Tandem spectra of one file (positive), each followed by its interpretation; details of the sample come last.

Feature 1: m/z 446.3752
# 60-100%
165.0910 [C10H13O2+],428.3643 [C27H46N3O+ loss of H2O]
# 25-60%
164.0833
# 5-25%
121.0649 [C8H9O+],136.0884,137.0962 [C9H13O+],205.1222 [C13H17O2+]
# 0-5%
69.0700,109.1012
Ion C27H48N3O2+; neutral C27H47N3O2, RDBE 6; structure open. Retention time: 9.4 min.

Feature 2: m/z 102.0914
# 60-100%
60.0446 [C2H6NO+ loss of C3H6]
# 25-60%
102.0913 [C5H12NO+ precursor]
# 5-25%
57.0700 [C4H9+ loss of CH3NO],74.0600 [C3H8NO+ loss of C2H4]
# 0-5%
84.0441,84.0806
The ion is C5H12NO+. Confidence 1.00. Retention time: 1.6 min.

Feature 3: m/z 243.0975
# 60-100%
127.0502 [C5H7N2O2+ from *n1cc(C)c(=O)[nH]c1=O]
# 5-25%
86.0965,99.0440 [C5H7O2+ loss of C5H8N2O3],109.0399 [C5H5N2O+ loss of C5H10O4],110.0239 [C5H4NO2+ loss of C5H11NO3],113.0596,117.0546 [C5H9O3+ from *C1CC(O)C(CO)O1]
Level 2: Thymidine | C10H14N2O5 | [M+H]+ | Cc1cn(C2CC(O)C(CO)O2)c(=O)[nH]c1=O Isomers are not excluded. Retention time: 1.7 min.

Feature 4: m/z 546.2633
# 60-100%
85.0296 [C4H5O2+],105.0350 [C4H6FO2+],267.0896
# 25-60%
71.0502 [C4H7O+],129.0565 [C4H6FN4+]
# 5-25%
57.0345 [C3H5O+],69.0344 [C4H5O+],70.0662 [C4H8N+],72.0819 [C4H10N+],81.0346,83.0504 [C5H7O+],86.0977 [C5H12N+],97.0300 [C2H6FO3+],123.0459 [C4H8FO3+],127.0407 [C4H4FN4+],145.0516,147.0675,263.1526
Ion C29H33FN7O3+; neutral C29H32FN7O3, RDBE 17; structure open. Retention time: 4.7 min.

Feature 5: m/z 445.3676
# 60-100%
165.0910 [C10H13O2+]
# 5-25%
55.0545 [C4H7+],57.0701 [C4H9+],69.0699 [C5H9+],81.0698 [C6H9+],83.0855 [C6H11+],95.0855 [C7H11+],97.1012 [C7H13+],109.1012 [C8H13+],137.0961 [C9H13O+],149.0961 [C10H13O+],151.0754,163.1117,177.0910,191.1068,205.1223,427.3579,445.3673 [C29H49O3+ precursor]
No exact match. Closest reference: alpha-TOCHOPHERYL ACETATE, CC(=O)Oc1c(C)c(C)c2c(c1C)CCC(C)(CCCC(C)CCCC(C)CCCC(C)C)O2 ([M+H]+ 473.3989), shifted by -28.0313 (-C2H4). (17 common, 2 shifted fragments) That gives C29H48O3 ([M+H]+). The link is tentative. Retention time: 8.9 min.

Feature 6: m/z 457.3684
# 60-100%
457.3667 [C30H49O3+ precursor]
# 25-60%
317.2475 [C21H33O2+ loss of C9H16O]
# 5-25%
69.0699 [C5H9+],81.0699 [C6H9+],93.0699 [C7H9+],95.0857 [C7H11+],105.0699 [C8H9+],107.0855 [C8H11+],119.0857 [C9H11+],121.0647 [C8H9O+],289.1792 [C18H25O3+ loss of C12H24]
# 0-5%
55.0545 [C4H7+],57.0701 [C4H9+],58.9651,79.0545 [C6H7+],145.1008 [C11H13+],159.8750
The ion is C30H49O3+. Confidence 1.00. Retention time: 8.8 min.

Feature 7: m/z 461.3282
# 60-100%
165.0911 [C10H13O2+]
# 25-60%
81.0699 [C6H9+]
# 5-25%
55.0546 [C4H7+],67.0543 [C5H7+],69.0700 [C5H9+],83.0855 [C6H11+],95.0856 [C7H11+],109.1012 [C8H13+],119.0856 [C9H11+],123.1167 [C9H15+],137.0961 [C9H13O+],149.0962 [C10H13O+],163.1117 [C11H15O+],177.0912 [C11H13O2+],205.1223 [C13H17O2+],443.3551
# 0-5%
93.0701 [C7H9+],191.1069 [C12H15O2+]
The ion is C28H45O5+. Confidence 0.99. Retention time: 8.7 min.
Possible structures for C28H44O5 [M+H]+ (probability): Cc1c(C)c2c(c(C)c1OC(=O)CCC(=O)O)CCC(C)(CCCC(C)CCCC(C)C)O2: 10%; Cc1c(C)c2c(c(C)c1O)CCC(C)(CCCC(C)CCCC(C)CCCC(=O)C(=O)O)O2 (in silico): 4%; Cc1c(C)c(C(CC(=O)O)C(=O)O)c(C)c2c1OC(C)(CCCC(C)CCCC(C)C)CC2: 4%; something else: 82%

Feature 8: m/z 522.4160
# 60-100%
165.0910 [C10H13O2+],459.3466 [C29H47O4+ loss of C2H9NO]
# 25-60%
441.3355 [C29H45O3+ loss of C2H11NO2]
# 5-25%
55.0545 [C4H7+],69.0700 [C5H9+],81.0698 [C6H9+],93.0701 [C7H9+],95.0857 [C7H11+],109.1012 [C8H13+],137.0960 [C9H13O+],149.0966 [C10H13O+],163.1116 [C11H15O+],177.0910 [C11H13O2+],178.1783,191.1076 [C12H15O2+],205.1225 [C13H17O2+],413.3402 [C28H45O2+ loss of C3H11NO3]
# 0-5%
111.1169 [C8H15+]
Likely formula C31H52O5 ([M+NH4]+, ion C31H56NO5+). Class: Prenol lipids. Confidence 0.95. Retention time: 8.6 min.

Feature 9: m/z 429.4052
# 60-100%
338.3414 [C22H44NO+ loss of C3H9NO2]
# 5-25%
55.0544 [C4H7+],57.0700 [C4H9+],69.0700 [C5H9+],71.0851 [C5H11+],95.0856 [C7H11+],144.9964
The ion is C25H53N2O3+. Confidence 0.97. Retention time: 9.0 min.

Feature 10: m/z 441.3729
# 60-100%
423.3620 [C30H47O+ loss of H2O]
# 25-60%
95.0857 [C7H11+],109.1013 [C8H13+],119.0857 [C9H11+],441.3730 [C30H49O2+ precursor]
# 5-25%
55.0545 [C4H7+],67.0543 [C5H7+],69.0701 [C5H9+],81.0700 [C6H9+],93.0698 [C7H9+],105.0702 [C8H9+],107.0856 [C8H11+],111.0804 [C7H11O+],121.1014 [C9H13+],133.1011 [C10H13+],135.1169 [C10H15+],137.0960 [C9H13O+],147.1167 [C11H15+]
The ion is C30H49O2+. Confidence 1.00. Retention time: 9.6 min.

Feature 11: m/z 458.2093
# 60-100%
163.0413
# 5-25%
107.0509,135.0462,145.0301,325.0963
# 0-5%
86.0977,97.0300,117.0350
No annotation. Retention time: 4.4 min.

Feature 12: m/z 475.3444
# 60-100%
165.0915 [C10H13O2+]
# 5-25%
55.0545 [C4H7+],67.0543 [C5H7+],69.0701 [C5H9+],81.0701 [C6H9+],83.0858 [C6H11+],95.0857 [C7H11+],107.0857 [C8H11+],109.1014 [C8H13+],123.1169 [C9H15+],137.0964 [C9H13O+],149.0973 [C10H13O+],177.0560 [C10H9O3+],177.0914 [C11H13O2+],187.9031,205.1231 [C13H17O2+],411.3273 [C28H43O2+ loss of CH2O2 + H2O],475.3429 [C29H47O5+ precursor]
The ion is C29H47O5+. Class: Prenol lipids. Confidence 0.99. Retention time: 8.1 min.

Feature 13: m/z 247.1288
# 60-100%
86.0963 [C5H12N+ loss of C5H7NO5]
# 5-25%
72.0807 [C4H10N+ loss of C6H9NO5],84.0444 [C4H6NO+ loss of C6H13NO4],118.0860 [C5H12NO2+ loss of C5H7NO3],183.1128,229.1178,247.1284 [C10H19N2O5+ precursor]
# 0-5%
69.0699 [C5H9+ loss of C5H10N2O5]
Level 3: related to the [M+H]+ ion of gamma-Glutamyl-2-aminobutyric acid, CCC(NC(=O)CCC(N)C(=O)O)C(=O)O, with +CH2 (+14.0157 Da). 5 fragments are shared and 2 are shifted. Ion C10H19N2O5+, neutral C10H18N2O5. The formula is firmer than the structure. Retention time: 1.1 min.

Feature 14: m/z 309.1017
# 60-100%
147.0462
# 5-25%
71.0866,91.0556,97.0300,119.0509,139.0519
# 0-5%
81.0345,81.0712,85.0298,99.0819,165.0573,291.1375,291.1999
No annotation. Retention time: 4.5 min.

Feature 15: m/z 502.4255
# 60-100%
457.3676 [C30H49O3+ loss of C2H7N]
# 5-25%
69.0700 [C5H9+],107.0855 [C8H11+],317.2474 [C21H33O2+ loss of C11H23NO]
# 0-5%
55.0548,71.0856,93.0700 [C7H9+],95.0855,109.1009,147.1164,270.0931,289.1782 [C18H25O3+]
The ion is C32H56NO3+. Confidence 0.92. Retention time: 8.8 min.

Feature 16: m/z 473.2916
# 60-100%
177.0550 [C10H9O3+]
# 25-60%
145.0287 [C9H5O2+]
# 5-25%
89.0389 [C7H5+],117.0337 [C8H5O+],149.0599 [C9H9O2+]
# 0-5%
81.0700
The ion is C28H41O6+. Confidence 0.99. Retention time: 8.1 min.

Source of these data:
Species: Mus musculus
Mass spectrometer: Q Exactive
Study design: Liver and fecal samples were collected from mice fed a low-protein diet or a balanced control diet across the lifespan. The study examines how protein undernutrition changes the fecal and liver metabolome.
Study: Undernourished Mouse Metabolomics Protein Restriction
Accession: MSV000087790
